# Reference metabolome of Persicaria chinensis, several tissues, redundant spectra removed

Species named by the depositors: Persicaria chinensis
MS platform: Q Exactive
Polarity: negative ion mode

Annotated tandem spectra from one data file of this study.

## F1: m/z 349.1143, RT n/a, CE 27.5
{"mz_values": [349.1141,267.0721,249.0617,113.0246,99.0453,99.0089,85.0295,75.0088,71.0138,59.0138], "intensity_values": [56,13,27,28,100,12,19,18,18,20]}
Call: Composition C14H21O10-; not identified further. Confidence 1.00.

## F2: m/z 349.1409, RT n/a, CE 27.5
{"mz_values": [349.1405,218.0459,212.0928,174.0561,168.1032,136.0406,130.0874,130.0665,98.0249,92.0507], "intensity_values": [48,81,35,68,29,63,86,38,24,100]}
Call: Peaks explained: 218.0459 C11H8NO4-, 174.0561 C10H8NO2-, 136.0406 C7H6NO2-, 130.0874 C6H12NO2-, 130.0665 C9H8N-, 92.0507 C6H6N-. C17H21N2O6-; most likely C17H22N2O6 as [M-H]-. No structure assigned. Likely class: Carboxylic acids and derivatives. Confidence 1.00.
Structure candidates for C17H22N2O6 [M-H]-, most likely first: CCC(C)C(NC(=O)CCC(=O)Nc1ccccc1C(=O)O)C(=O)O (in silico) (0.09); CC(C)CC(NC(=O)CCC(=O)Nc1ccccc1C(=O)O)C(=O)O (in silico) (0.03); not listed (0.88)

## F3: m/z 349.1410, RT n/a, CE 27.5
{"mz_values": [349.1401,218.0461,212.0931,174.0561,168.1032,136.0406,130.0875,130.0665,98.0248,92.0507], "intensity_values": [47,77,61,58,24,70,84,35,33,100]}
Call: C17H21N2O6-; most likely C17H22N2O6 as [M-H]-. No structure assigned. Likely class: Carboxylic acids and derivatives. Confidence 1.00.
Structure candidates for C17H22N2O6 [M-H]-, most likely first: CCC(C)C(NC(=O)CCC(=O)Nc1ccccc1C(=O)O)C(=O)O (in silico) (0.09); CC(C)CC(NC(=O)CCC(=O)Nc1ccccc1C(=O)O)C(=O)O (in silico) (0.03); not listed (0.88)

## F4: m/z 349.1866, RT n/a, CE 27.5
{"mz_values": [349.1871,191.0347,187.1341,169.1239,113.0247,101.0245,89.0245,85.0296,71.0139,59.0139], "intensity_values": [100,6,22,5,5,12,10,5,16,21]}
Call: C16H29O8-; most likely C16H30O8 as [M-H]-. No structure assigned. Confidence 0.99.

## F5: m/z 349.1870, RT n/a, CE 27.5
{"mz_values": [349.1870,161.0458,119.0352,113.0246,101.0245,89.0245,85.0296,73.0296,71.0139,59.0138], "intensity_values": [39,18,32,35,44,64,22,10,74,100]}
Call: Fragment formulas: 89.0245 C3H5O3-, 71.0139 C3H3O2-, 59.0138 C2H3O2-. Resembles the [M-H]- spectrum of 2-(6-hydroxy-2,6-dimethylocta-2,7-dienoxy)-6-(hydroxymethyl)oxane-3,4,5-triol (C=CC(C)(O)CCC=C(C)COC1OC(CO)C(O)C(O)C1O, m/z 331.1762); the precursor differs by +H2O. That gives C16H29O8-. Likely change: water added: a hydrated form, or a less dehydrated ion of the same compound.

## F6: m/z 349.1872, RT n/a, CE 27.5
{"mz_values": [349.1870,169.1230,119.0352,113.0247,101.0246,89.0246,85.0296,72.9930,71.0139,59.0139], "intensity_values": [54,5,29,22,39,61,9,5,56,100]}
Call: Composition C16H29O8-; not identified further. Confidence 1.00.

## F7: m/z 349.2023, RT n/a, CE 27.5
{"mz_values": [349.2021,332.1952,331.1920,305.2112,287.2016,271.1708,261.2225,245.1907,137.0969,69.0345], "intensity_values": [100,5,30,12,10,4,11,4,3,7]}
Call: Main product ions: 331.1920 C20H27O4-, 287.2016 C19H27O2-, 261.2225 C18H29O-, 69.0345 C4H5O-. C20H29O5-; most likely C20H30O5 as [M-H]-. No structure assigned. Confidence 0.99.

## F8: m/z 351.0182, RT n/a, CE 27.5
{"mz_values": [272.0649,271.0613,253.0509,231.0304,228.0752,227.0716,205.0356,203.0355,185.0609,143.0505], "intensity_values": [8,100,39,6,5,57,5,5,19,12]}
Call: Fragment formulas: 271.0613 C15H11O5-, 253.0509 C15H9O4-, 227.0716 C14H11O3-. C15H11O8S-; most likely C15H12O8S as [M-H]-. No structure assigned. Confidence 0.98.

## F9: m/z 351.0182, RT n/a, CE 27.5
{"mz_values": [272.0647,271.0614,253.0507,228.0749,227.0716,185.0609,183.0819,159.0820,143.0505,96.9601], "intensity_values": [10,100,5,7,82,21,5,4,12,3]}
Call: Assigned ions: 271.0614 C15H11O5-, 227.0716 C14H11O3-, 185.0609 C12H9O2-, 143.0505 C10H7O-. C15H11O8S-; most likely C15H12O8S as [M-H]-. No structure assigned. Confidence 0.99.

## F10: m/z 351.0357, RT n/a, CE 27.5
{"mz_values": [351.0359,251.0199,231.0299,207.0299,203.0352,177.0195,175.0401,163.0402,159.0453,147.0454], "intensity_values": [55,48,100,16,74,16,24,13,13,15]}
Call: Peaks explained: 251.0199 C11H7O7-, 231.0299 C12H7O5-, 207.0299 C10H7O5-, 203.0352 C11H7O4-, 177.0195 C9H5O4-, 175.0401 C10H7O3-. C15H11O10-; most likely C15H12O10 as [M-H]-. No structure assigned. Confidence 0.99.

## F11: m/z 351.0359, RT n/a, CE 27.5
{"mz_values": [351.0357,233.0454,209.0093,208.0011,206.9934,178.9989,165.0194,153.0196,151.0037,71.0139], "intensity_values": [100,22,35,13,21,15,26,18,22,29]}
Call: C15H11O10-; most likely C15H12O10 as [M-H]-. No structure assigned. Confidence 0.98.

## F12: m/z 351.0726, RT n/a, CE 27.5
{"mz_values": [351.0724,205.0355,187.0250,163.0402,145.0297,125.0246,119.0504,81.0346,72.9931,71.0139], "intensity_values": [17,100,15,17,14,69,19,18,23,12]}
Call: C16H15O9-; most likely C16H16O9 as [M-H]-. No structure assigned. Confidence 0.97.

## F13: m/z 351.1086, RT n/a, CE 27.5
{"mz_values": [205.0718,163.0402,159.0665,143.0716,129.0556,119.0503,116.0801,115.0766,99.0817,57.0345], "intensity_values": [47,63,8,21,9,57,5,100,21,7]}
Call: C17H19O8-; most likely C17H20O8 as [M-H]-. No structure assigned. Likely class: Cinnamic acids and derivatives. Confidence 1.00.

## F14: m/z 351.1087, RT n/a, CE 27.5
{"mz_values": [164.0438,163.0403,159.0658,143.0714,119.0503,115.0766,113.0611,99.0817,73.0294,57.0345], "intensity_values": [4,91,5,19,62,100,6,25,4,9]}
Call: Fragment formulas: 163.0403 C9H7O3-, 143.0714 C7H11O3-, 119.0503 C8H7O-, 115.0766 C6H11O2-, 99.0817 C6H11O-, 57.0345 C3H5O-. C17H19O8-; most likely C17H20O8 as [M-H]-. No structure assigned. Likely class: Cinnamic acids and derivatives. Confidence 0.99.

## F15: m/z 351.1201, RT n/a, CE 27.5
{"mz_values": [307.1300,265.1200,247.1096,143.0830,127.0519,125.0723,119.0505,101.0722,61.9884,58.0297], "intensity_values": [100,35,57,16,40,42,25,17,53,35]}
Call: Main product ions: 307.1300 C15H19N2O5-, 247.1096 C13H15N2O3-, 127.0519 C5H7N2O2-, 125.0723 C6H9N2O-. Composition C16H19N2O7-; not identified further. Confidence 0.98.

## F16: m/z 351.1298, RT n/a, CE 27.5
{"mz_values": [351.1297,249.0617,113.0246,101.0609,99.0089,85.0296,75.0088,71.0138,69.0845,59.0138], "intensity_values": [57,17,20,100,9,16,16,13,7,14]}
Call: Main product ions: 113.0246 C5H5O3-, 101.0609 C5H9O2-. C14H23O10-; most likely C14H24O10 as [M-H]-. No structure assigned. Confidence 0.99.

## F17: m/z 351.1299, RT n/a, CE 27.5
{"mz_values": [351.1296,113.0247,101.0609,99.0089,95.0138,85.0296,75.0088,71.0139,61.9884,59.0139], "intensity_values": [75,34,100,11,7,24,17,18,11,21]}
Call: Composition C14H23O10-; not identified further. Confidence 1.00.

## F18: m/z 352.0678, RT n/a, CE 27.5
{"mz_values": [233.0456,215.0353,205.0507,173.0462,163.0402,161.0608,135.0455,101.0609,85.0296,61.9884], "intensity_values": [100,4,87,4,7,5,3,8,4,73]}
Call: The ion is best explained as C15H14NO9-.

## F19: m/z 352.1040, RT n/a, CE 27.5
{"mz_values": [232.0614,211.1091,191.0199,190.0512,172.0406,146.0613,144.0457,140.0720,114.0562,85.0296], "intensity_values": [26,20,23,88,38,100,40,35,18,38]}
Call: C16H18NO8-; most likely C16H19NO8 as [M-H]-. No structure assigned. Confidence 0.99.
Structure candidates for C16H19NO8 [M-H]-, most likely first: 2-oxindole-3-acetyl-glucose, O=C(CC1C(=O)Nc2ccccc21)OC1OC(CO)C(O)C(O)C1O (0.21); not listed (0.79)

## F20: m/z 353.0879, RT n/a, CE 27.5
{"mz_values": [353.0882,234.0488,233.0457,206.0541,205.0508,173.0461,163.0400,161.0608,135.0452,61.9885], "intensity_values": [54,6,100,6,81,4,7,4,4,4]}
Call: Main product ions: 233.0457 C12H9O5-, 205.0508 C11H9O4-, 163.0400 C9H7O3-, 161.0608 C10H9O2-. C16H17O9-; most likely C16H18O9 as [M-H]-. No structure assigned. Likely class: Organooxygen compounds. Confidence 0.97.
Structure candidates for C16H18O9 [M-H]-, most likely first: Biflorin, Cc1cc(=O)c2c(O)c(C3OC(CO)C(O)C(O)C3O)c(O)cc2o1 (0.46); Isobiflorin, Cc1cc(=O)c2c(O)cc(O)c(C3OC(CO)C(O)C(O)C3O)c2o1 (0.19); not listed (0.35)

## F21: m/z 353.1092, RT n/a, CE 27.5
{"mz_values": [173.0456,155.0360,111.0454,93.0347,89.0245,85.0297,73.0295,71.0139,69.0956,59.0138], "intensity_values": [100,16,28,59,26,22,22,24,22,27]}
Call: Composition C13H21O11-; not identified further. Likely class: Organooxygen compounds. Confidence 1.00.

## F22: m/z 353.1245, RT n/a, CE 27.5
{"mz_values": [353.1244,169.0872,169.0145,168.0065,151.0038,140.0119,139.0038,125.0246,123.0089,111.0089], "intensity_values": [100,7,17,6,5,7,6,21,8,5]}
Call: C17H21O8-; most likely C17H22O8 as [M-H]-. No structure assigned. Confidence 0.99.

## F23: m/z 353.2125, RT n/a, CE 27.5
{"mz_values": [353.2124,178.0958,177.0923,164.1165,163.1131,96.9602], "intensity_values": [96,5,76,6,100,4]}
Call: C23H29O3-; most likely C23H30O3 as [M-H]-. No structure assigned. Likely class: Benzene and substituted derivatives. Confidence 1.00.
Structure candidates for C23H30O3 [M-H]-, most likely first: Cc1cc(Cc2cc(C)cc(C(C)(C)C=O)c2O)c(O)c(C(C)(C)C)c1 (in silico) (0.10); Cc1cc(C(C)(C)C)cc(Cc2cc(C(C)(C)C)cc(C=O)c2O)c1O (0.09); Cc1cc(Cc2cc(C=O)cc(C(C)(C)C)c2O)c(O)c(C(C)(C)C)c1 (in silico) (0.04); bis(3-tert-butyl-2-hydroxy-5-methylphenyl)methanone, Cc1cc(C(=O)c2cc(C)cc(C(C)(C)C)c2O)c(O)c(C(C)(C)C)c1 (0.03); not listed (0.74)

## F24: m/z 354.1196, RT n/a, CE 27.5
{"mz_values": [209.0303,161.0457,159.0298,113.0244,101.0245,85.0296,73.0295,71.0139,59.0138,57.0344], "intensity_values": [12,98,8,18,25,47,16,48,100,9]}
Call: Composition C16H20NO8-; not identified further. Confidence 1.00.
Structure candidates, most likely first: Prulaurasin, N#CC(OC1OC(CO)C(O)C(O)C1O)c1ccccc1 as [M+CH3COO]- (0.18); COc1ccc(C(C#N)OC2OC(CO)C(O)C(O)C2O)cc1OC as [M-H]- (0.07); CC(C#N)(OC1OC(CO)C(O)C(O)C1O)c1ccccc1 as [M+HCOO]- (0.04); not listed (0.71)

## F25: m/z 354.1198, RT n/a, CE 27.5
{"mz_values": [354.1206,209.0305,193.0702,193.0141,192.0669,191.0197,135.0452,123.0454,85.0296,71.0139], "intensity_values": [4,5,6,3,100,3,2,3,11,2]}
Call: Ion formula probably C16H20NO8-. Confidence 0.79.

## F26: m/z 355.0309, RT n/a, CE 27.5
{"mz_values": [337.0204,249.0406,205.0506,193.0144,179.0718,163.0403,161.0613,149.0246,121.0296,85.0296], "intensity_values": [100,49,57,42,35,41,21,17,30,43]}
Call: [M-H]-, C14H12O11, O=C(O)CC(C(=O)O)C1c2c(cc(O)c(O)c2O)C(=O)OC1C(=O)O, Chebulic acid [level 2]

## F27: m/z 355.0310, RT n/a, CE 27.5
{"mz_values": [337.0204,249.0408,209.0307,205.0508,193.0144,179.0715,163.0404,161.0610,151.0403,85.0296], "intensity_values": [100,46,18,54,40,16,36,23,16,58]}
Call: Losses: H2O (water) to 337.0204. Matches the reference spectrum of Chebulic acid. Formula C14H12O11, ion [M-H]-, structure O=C(O)CC(C(=O)O)C1c2c(cc(O)c(O)c2O)C(=O)OC1C(=O)O.

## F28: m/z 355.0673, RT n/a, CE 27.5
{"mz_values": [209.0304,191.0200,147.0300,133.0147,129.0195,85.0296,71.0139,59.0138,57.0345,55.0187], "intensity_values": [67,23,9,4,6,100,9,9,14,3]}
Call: C15H16O10, [M-H]-: Coumaroyl + C6H9O8 or an isomer (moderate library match). O=C(C=Cc1ccc(O)cc1)OC(C(=O)O)C(O)C(O)C(O)C(=O)O

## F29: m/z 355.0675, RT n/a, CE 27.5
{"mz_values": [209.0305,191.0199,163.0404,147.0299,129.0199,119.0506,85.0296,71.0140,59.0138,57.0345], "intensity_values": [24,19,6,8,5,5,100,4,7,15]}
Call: Formula C15H16O10, ion [M-H]-. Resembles Coumaroyl + C6H9O8 (O=C(C=Cc1ccc(O)cc1)OC(C(=O)O)C(O)C(O)C(O)C(=O)O) but not peak for peak; possibly an isomer.

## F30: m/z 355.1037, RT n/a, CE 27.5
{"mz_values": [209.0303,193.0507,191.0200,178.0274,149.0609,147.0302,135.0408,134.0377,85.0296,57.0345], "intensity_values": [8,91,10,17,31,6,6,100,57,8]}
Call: Feruloyl Hexoside, COc1cc(C=CC(=O)OC2OC(CO)C(O)C(O)C2O)ccc1O or a close isomer (C16H20O9, [M-H]-). Confidence 0.90.
Structure candidates for C16H20O9 [M-H]-, most likely first: Feruloyl Hexoside, COc1cc(C=CC(=O)OC2OC(CO)C(O)C(O)C2O)ccc1O (0.39); not listed (0.61)

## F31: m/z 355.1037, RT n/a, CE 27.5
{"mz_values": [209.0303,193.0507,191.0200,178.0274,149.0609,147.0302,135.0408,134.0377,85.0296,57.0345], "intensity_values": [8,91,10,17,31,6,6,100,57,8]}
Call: Feruloyl Hexoside, COc1cc(C=CC(=O)OC2OC(CO)C(O)C(O)C2O)ccc1O or a close isomer (C16H20O9, [M-H]-). Likely class: Cinnamic acids and derivatives. Confidence 0.90.
Structure candidates for C16H20O9 [M-H]-, most likely first: Feruloyl Hexoside, COc1cc(C=CC(=O)OC2OC(CO)C(O)C(O)C2O)ccc1O (0.39); not listed (0.61)

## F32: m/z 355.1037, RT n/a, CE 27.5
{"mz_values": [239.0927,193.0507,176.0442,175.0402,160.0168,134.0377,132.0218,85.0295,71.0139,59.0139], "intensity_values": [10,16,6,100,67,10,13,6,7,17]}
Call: C16H19O9-; most likely C16H20O9 as [M-H]-. No structure assigned. Likely class: Cinnamic acids and derivatives. Confidence 1.00.
Structure candidates for C16H20O9 [M-H]-, most likely first: COc1cc(C=CC(=O)OC2C(O)OC(CO)C(O)C2O)ccc1O (0.47); HY-N2723, COc1cc(C=CC(=O)OCC2OC(O)C(O)C(O)C2O)ccc1O (0.04); Feruloyl Hexoside, COc1cc(C=CC(=O)OC2OC(CO)C(O)C(O)C2O)ccc1O (0.04); not listed (0.45)

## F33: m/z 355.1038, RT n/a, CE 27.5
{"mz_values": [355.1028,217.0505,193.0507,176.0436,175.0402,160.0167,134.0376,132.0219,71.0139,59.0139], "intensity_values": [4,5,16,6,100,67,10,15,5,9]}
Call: C16H19O9-; most likely C16H20O9 as [M-H]-. No structure assigned. Likely class: Cinnamic acids and derivatives. Confidence 1.00.
Structure candidates for C16H20O9 [M-H]-, most likely first: COc1cc(C=CC(=O)OC2C(O)OC(CO)C(O)C2O)ccc1O (0.47); HY-N2723, COc1cc(C=CC(=O)OCC2OC(O)C(O)C(O)C2O)ccc1O (0.04); Feruloyl Hexoside, COc1cc(C=CC(=O)OC2OC(CO)C(O)C(O)C2O)ccc1O (0.04); not listed (0.45)

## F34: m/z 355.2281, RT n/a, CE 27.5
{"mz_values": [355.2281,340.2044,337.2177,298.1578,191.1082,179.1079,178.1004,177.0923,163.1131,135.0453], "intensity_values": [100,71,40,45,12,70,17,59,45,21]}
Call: C23H31O3-; most likely C23H32O3 as [M-H]-. No structure assigned. Confidence 0.99.

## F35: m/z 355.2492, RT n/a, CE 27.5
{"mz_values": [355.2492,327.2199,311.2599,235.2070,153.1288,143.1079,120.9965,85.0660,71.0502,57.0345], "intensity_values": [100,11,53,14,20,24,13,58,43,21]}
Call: Assigned ions: 311.2599 C19H35O3-, 85.0660 C5H9O-. C20H35O5-; most likely C20H36O5 as [M-H]-. No structure assigned. Confidence 0.98.

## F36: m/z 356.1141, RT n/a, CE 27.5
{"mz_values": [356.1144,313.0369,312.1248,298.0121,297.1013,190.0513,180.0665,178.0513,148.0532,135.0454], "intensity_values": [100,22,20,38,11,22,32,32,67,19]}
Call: C19H18NO6-; most likely C19H19NO6 as [M-H]-. No structure assigned. Confidence 0.99.
Structure candidates for C19H19NO6 [M-H]-, most likely first: COc1cc(C=CC(=O)NC(Cc2ccc(O)cc2)C(=O)O)ccc1O (0.29); O=C(O)COc1ccc(CCNC(=O)C=Cc2ccc(O)c(O)c2)cc1 (0.05); COc1cc(C=CC(=O)O)ccc1OC(=O)C(N)Cc1ccc(O)cc1 (in silico) (0.03); not listed (0.63)

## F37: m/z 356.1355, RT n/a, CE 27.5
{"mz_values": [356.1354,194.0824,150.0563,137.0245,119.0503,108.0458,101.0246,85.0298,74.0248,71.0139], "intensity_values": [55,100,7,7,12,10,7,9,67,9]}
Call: Composition C16H22NO8-; not identified further. Confidence 0.99.

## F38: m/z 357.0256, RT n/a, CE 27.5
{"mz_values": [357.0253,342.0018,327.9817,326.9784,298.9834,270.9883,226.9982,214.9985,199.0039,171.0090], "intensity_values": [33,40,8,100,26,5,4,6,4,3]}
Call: C17H9O9-; most likely C17H10O9 as [M-H]-. No structure assigned. Likely class: Tannins. Confidence 1.00.
